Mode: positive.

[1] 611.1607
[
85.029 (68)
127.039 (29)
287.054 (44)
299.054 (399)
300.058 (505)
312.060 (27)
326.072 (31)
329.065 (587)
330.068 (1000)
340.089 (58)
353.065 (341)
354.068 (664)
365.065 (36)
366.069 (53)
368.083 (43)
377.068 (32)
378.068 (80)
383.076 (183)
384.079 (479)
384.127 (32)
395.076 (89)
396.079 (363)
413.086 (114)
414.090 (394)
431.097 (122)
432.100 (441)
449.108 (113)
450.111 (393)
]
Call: Composition C27H31O16+; not identified further. Likely class: Flavonoids. Elutes at 3.9 min.
Peak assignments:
- 85.029 C4H5O2+
- 287.054 C15H11O6+
- 299.054 C16H11O6+
- 329.065 C17H13O7+
- 353.065 C19H13O7+
- 383.076 C20H15O8+
- 413.086 C21H17O9+
- 431.097 C21H19O10+
- 449.108 C21H21O11+

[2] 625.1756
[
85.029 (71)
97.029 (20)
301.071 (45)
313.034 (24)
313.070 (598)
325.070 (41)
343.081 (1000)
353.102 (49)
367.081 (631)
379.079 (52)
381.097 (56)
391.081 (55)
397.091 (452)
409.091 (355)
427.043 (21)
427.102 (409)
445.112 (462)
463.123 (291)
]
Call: Composition C28H33O16+; not identified further. Likely class: Flavonoids. Elutes at 4.2 min.
Peak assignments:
- 85.029 C4H5O2+
- 301.071 C16H13O6+
- 313.070 C17H13O6+
- 325.070 C18H13O6+
- 343.081 C18H15O7+
- 353.102 C20H17O6+
- 367.081 C20H15O7+
- 381.097 C21H17O7+
- 397.091 C21H17O8+
- 427.102 C22H19O9+
- 445.112 C22H21O10+
- 463.123 C22H23O11+

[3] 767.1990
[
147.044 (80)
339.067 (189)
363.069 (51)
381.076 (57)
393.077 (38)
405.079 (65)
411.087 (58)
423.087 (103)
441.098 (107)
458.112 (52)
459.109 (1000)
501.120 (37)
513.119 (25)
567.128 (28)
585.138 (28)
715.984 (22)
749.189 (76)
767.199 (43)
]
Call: Unassigned. Elutes at 4.8 min.

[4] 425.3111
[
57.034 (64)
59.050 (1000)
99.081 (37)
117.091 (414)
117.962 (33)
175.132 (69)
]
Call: C21H44O8, seen as [M+H]+; assigned to PPG (7), CC(O)COC(C)COC(C)COC(C)COC(C)COC(C)COC(C)CO. Likely class: Organooxygen compounds. Elutes at 6.2 min.
Ranked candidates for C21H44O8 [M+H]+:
- PPG (7), CC(O)COC(C)COC(C)COC(C)COC(C)COC(C)COC(C)CO, p=97%
- something else, p=3%
Peak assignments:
- 57.034 C3H5O+
- 59.050 C3H7O+
- 117.091 C6H13O2+
- 175.132 C9H19O3+

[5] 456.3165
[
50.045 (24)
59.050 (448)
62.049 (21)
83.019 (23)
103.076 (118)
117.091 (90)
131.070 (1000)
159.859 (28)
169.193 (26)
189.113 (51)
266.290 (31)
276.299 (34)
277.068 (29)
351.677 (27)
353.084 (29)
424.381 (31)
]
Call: Likely formula C21H42O9 ([M+NH4]+, ion C21H46NO9+). Likely class: Organooxygen compounds. Elutes at 6.3 min.
Ranked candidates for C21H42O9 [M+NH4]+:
- CC(O)COC(C)COC(C)COC(C)COC(C)COC(C)COC(C)C(=O)O (in silico), p=15%
- CC(O)COC(C)COC(C)COC(C)COC(C)COC(C)COCCC(=O)O, p=5%
- something else, p=80%
Peak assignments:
- 59.050 C3H7O+
- 103.076 C5H11O2+
- 117.091 C6H13O2+
- 131.070 C6H11O3+
- 189.113 C9H17O4+

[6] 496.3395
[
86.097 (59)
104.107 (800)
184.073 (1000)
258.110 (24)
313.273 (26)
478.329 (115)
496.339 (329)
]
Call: Fragments are those of a lysophosphatidylcholine. Mass fits LPC 16:0, C24H50NO7P, as [M+H]+. Elutes at 6.9 min.
Peak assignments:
- 86.097 C5H12N+
- 104.107 C5H14NO+
- 184.073 C5H15NO4P+
- 478.329 C24H49NO6P+
- 496.339 C24H51NO7P+ (precursor)

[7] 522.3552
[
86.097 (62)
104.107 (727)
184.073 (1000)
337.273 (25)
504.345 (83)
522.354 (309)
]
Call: LPC 18:1, C26H52NO7P, [M+H]+; lysophosphatidylcholine by its class-specific fragments. Elutes at 7.4 min.
Peak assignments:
- 86.097 C5H12N+
- 104.107 C5H14NO+
- 184.073 C5H15NO4P+
- 504.345 C26H51NO6P+
- 522.354 C26H53NO7P+ (precursor)

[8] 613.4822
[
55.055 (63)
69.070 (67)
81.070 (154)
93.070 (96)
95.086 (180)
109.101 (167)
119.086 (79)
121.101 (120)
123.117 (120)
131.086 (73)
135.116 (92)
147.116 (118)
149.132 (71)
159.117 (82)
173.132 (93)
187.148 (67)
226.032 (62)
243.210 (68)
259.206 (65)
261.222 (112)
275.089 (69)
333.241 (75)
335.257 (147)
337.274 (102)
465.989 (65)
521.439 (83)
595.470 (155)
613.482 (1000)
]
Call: Composition C39H65O5+; not identified further. Likely class: Glycerolipids. Elutes at 7.4 min.
Peak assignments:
- 55.055 C4H7+
- 69.070 C5H9+
- 81.070 C6H9+
- 93.070 C7H9+
- 95.086 C7H11+
- 109.101 C8H13+
- 119.086 C9H11+
- 121.101 C9H13+
- 123.117 C9H15+
- 131.086 C10H11+
- 135.116 C10H15+
- 147.116 C11H15+
- 149.132 C11H17+
- 159.117 C12H15+
- 173.132 C13H17+
- 187.148 C14H19+
- 243.210 C18H27+
- 259.206 C18H27O+
- 261.222 C18H29O+
- 333.241 C21H33O3+
- 335.257 C21H35O3+
- 337.274 C21H37O3+
- 595.470 C39H63O4+
- 613.482 C39H65O5+ (precursor)

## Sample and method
Organism: Oxalis triangularis
Mass spectrometer: Orbitrap Fusion
This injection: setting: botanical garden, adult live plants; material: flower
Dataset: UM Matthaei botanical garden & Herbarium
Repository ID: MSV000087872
